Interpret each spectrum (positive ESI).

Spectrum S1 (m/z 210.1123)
81.0698 5 C6H9+
93.0698 5 C7H9+
95.0854 6 C7H11+
107.0854 7 C8H11+
109.1010 6 C8H13+
112.0392 18 C5H6NO2+ loss of C6H10O
121.1011 6 C9H13+ loss of C2H3NO3
133.1011 7 C10H13+ loss of CH3NO3
137.0597 7 C8H9O2+ loss of C3H7NO
147.1167 5
149.0960 5 C10H13O+ loss of CH3NO2
150.0546 5 C8H8NO2+ loss of C3H8O
150.0909 13 C9H12NO+ loss of C2H4O2
151.1116 25 C10H15O+ loss of CHNO2
154.0497 100 C7H8NO3+ loss of C4H8
164.1064 10 C10H14NO+ loss of CH2O2
168.0651 13 C8H10NO3+ loss of C3H6
169.0495 7
182.1172 9 C10H16NO2+ loss of CO
191.1428 20
193.1220 4
210.1124 20 C11H16NO3+ precursor
Which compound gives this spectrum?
Composition C11H16NO3+; not identified further. Retention 4.1 min.

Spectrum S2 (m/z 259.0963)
105.0335 7 C7H5O+
109.0284 16 C6H5O2+
111.0440 2 C6H7O2+
123.0439 3 C7H7O2+
136.0394 5
137.0595 5 C8H9O2+
175.0750 2 C11H11O2+ loss of C4H4O2
177.0546 10 C10H9O3+ loss of C5H6O
181.0648 2 C13H9O+ loss of C2H6O3
189.0545 2 C11H9O3+ loss of C4H6O
198.0677 2 C13H10O2+•
199.0756 3 C13H11O2+ loss of C2H4O2
203.0700 3 C12H11O3+ loss of C3H4O
213.0908 20 C14H13O2+ loss of CH2O2
217.0851 2 C13H13O3+ loss of C2H2O
227.0700 4 C14H11O3+ loss of CH4O
231.0649 7 C13H11O4+ loss of C2H4
231.0997 3
241.0504 2
241.0856 16 C15H13O3+ loss of H2O
244.0722 2
259.0961 100 C15H15O4+ precursor
Best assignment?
Composition C15H15O4+; not identified further. Retention 4.1 min.

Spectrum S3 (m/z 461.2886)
81.0698 66 C6H9+
85.0647 34 C5H9O+
93.0698 53 C7H9+
95.0854 100 C7H11+
105.0698 32 C8H9+
107.0854 59 C8H11+
109.1011 45 C8H13+
119.0855 46 C9H11+
121.1010 49 C9H13+
123.0804 36 C8H11O+
133.1010 50 C10H13+
145.1010 41 C11H13+
147.1166 48 C11H15+
157.1009 32 C12H13+
159.1166 41 C12H15+
365.2466 46 C25H33O2+ loss of C2H8O4
383.2577 84 C25H35O3+ loss of C2H6O3
401.2678 50 C25H37O4+ loss of C2H4O2
407.2575 36 C27H35O3+ loss of 3 H2O
425.2679 60 C27H37O4+ loss of 2 H2O
443.2786 49 C27H39O5+ loss of H2O
461.2949 35
Identity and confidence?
Composition C27H41O6+; not identified further. Retention 4.0 min.

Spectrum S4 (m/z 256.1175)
55.0545 6 C4H7+
62.0602 11 C2H8NO+
81.0698 5 C6H9+
83.0491 4 C5H7O+
93.0698 5 C7H9+
101.0597 7 C5H9O2+
106.0651 9 C7H8N+
107.0854 5 C8H11+
122.0963 5 C8H12N+
132.0806 4 C9H10N+
135.1168 6 C10H15+
138.0549 41 C7H8NO2+
150.0912 81 C9H12NO+
168.1018 4 C9H14NO2+ loss of C3H4O3
178.0861 100 C10H12NO2+ loss of C2H6O3
179.0892 5
210.1122 37 C11H16NO3+ loss of CH2O2
227.1273 4
238.1072 46 C12H16NO4+ loss of H2O
238.1798 15
Best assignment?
Likely formula C12H17NO5 ([M+H]+, ion C12H18NO5+). Retention 4.1 min.

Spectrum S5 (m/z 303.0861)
113.0596 10 C6H9O2+
213.0906 3 C14H13O2+ loss of C2H2O4
229.0857 17 C14H13O3+ loss of C2H2O3
230.0892 2
231.0648 3 C13H11O4+ loss of C3H4O2
239.0699 2 C15H11O3+ loss of CH2O2 + H2O
241.0854 2 C15H13O3+ loss of CH2O3
257.0805 9 C15H13O4+ loss of CH2O2
259.0960 2 C15H15O4+ loss of CO2
267.0652 2 C16H11O4+ loss of 2 H2O
273.0756 2 C15H13O5+ loss of CH2O
285.0753 42 C16H13O5+ loss of H2O
286.0784 5
286.1076 2
303.0855 100 C16H15O6+ precursor
Identity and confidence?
Likely formula C16H14O6 ([M+H]+, ion C16H15O6+). Retention 4.1 min.

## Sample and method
Species: Alternaria
Mass spectrometer: Q Exactive
Run details: extract: ethyl acetate; material: fungal culture extract; time: 3 weeks; method: C18 reverse phase, positive ESI, Q Exactive
Dataset: Chemical and Genetic Fungal Diversity
Tags: LCMS, ALTERNARIA
Repository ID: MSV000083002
